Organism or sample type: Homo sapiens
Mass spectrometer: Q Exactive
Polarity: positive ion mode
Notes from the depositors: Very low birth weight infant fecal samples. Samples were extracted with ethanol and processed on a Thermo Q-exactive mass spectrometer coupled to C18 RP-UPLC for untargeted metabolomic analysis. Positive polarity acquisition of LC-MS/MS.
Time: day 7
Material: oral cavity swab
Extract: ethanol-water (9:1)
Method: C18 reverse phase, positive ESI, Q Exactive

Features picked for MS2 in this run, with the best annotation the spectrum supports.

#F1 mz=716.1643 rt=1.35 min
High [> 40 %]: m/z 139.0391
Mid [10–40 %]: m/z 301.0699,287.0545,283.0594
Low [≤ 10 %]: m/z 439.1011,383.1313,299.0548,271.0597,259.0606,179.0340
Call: Not annotated.

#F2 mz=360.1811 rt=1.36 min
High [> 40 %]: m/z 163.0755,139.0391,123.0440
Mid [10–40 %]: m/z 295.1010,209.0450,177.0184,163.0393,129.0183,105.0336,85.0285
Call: Ion C20H26NO5+, likely [M+NH4]+ of C20H22O5; structure open.
Fragment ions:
  209.0450 = C10H9O5+ loss of C10H17N
  177.0184 = C9H5O4+ loss of C11H21NO
  163.0755 = C10H11O2+ loss of C10H15NO3
  163.0393 = C9H7O3+ loss of C11H19NO2
  139.0391 = C7H7O3+
  129.0183 = C5H5O4+
  123.0440 = C7H7O2+
  105.0336 = C7H5O+
  85.0285 = C4H5O2+

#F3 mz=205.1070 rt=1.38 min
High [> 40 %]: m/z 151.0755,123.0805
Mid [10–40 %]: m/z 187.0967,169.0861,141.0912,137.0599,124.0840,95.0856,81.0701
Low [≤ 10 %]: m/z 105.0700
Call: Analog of Hydroxysebacic acid (O=C(O)CCCCCCC(O)CC(=O)O); mass difference -14.0157, -CH2. 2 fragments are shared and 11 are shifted. Ion C9H17O5+, neutral C9H16O5. Treat the relationship as a lead only.
Fragment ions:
  187.0967 = C9H15O4+ loss of H2O
  169.0861 = C9H13O3+ loss of 2 H2O
  151.0755 = C9H11O2+ loss of 3 H2O
  141.0912 = C8H13O2+ loss of CH2O2 + H2O
  105.0700 = C8H9+ loss of CH8O5
  95.0856 = C7H11+ loss of C2H6O5
  81.0701 = C6H9+ loss of C3H8O5

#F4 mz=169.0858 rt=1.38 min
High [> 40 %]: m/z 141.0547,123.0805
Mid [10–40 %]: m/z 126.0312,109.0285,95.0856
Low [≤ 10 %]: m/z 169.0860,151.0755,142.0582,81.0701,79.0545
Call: Composition C9H13O3+; not identified further.
Fragment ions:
  169.0860 = precursor
  151.0755 = C9H11O2+ loss of H2O
  141.0547 = C7H9O3+ loss of C2H4
  126.0312 = C6H6O3+•
  109.0285 = C6H5O2+ loss of C3H8O
  95.0856 = C7H11+ loss of C2H2O3
  81.0701 = C6H9+ loss of C3H4O3
  79.0545 = C6H7+ loss of C3H6O3

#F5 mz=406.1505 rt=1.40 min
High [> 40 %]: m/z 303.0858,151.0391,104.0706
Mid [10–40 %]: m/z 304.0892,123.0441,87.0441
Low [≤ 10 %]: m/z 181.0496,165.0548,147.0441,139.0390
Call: Ion C20H24NO8+, likely [M+H]+ of C20H23NO8; structure open. Likely class: Flavonoids.
Candidates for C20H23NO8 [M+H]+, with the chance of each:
  O=C(O)CCCNCc1c(O)cc(O)c2c1OC(c1ccc(O)c(O)c1)C(O)C2 (in silico): 20%
  something else: 80%
Fragment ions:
  303.0858 = C16H15O6+ loss of C4H9NO2
  181.0496 = C9H9O4+
  165.0548 = C9H9O3+
  151.0391 = C8H7O3+
  147.0441 = C9H7O2+
  139.0390 = C7H7O3+
  123.0441 = C7H7O2+
  104.0706 = C4H10NO2+
  87.0441 = C4H7O2+

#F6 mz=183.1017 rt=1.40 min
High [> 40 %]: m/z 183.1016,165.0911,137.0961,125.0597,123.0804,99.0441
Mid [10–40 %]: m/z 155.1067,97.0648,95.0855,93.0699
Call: Composition C10H15O3+; not identified further.
Fragment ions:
  183.1016 = precursor
  165.0911 = C10H13O2+ loss of H2O
  155.1067 = C9H15O2+ loss of CO
  137.0961 = C9H13O+ loss of CH2O2
  125.0597 = C7H9O2+ loss of C3H6O
  99.0441 = C5H7O2+ loss of C5H8O
  97.0648 = C6H9O+ loss of C4H6O2
  95.0855 = C7H11+ loss of C3H4O3
  93.0699 = C7H9+ loss of C3H6O3

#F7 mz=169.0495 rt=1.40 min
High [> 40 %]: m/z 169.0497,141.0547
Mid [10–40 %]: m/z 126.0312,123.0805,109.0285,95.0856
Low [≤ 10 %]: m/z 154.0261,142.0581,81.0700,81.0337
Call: Ion C8H9O4+, likely [M+H]+ of C8H8O4; structure open.
Candidates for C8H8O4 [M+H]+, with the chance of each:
  2,6-Dimethoxyquinone, COC1=CC(=O)C=C(OC)C1=O: 30%
  2,5-Dimethoxy-1,4-benzoquinone, COC1=CC(=O)C(OC)=CC1=O: 17%
  4,5-dimethoxycyclohexa-3,5-diene-1,2-dione, COC1=CC(=O)C(=O)C=C1OC: 9%
  3,5-dimethoxycyclohexa-3,5-diene-1,2-dione, COC1=CC(=O)C(=O)C(OC)=C1: 5%
  something else: 39%
Fragment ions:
  169.0497 = precursor
  141.0547 = C7H9O3+ loss of CO
  126.0312 = C6H6O3+•
  109.0285 = C6H5O2+ loss of C2H4O2
  81.0700 = C6H9+ loss of C2O4
  81.0337 = C5H5O+ loss of C3H4O3

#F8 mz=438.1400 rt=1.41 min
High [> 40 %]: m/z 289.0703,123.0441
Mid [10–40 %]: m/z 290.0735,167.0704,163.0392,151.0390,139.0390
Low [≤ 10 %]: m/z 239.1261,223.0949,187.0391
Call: Ion C20H24NO10+, likely [M+NH4]+ of C20H20O10; structure open. Likely class: Flavonoids.
Fragment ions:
  289.0703 = C15H13O6+ loss of C5H11NO4
  187.0391 = C11H7O3+
  167.0704 = C9H11O3+
  163.0392 = C9H7O3+
  151.0390 = C8H7O3+
  139.0390 = C7H7O3+
  123.0441 = C7H7O2+
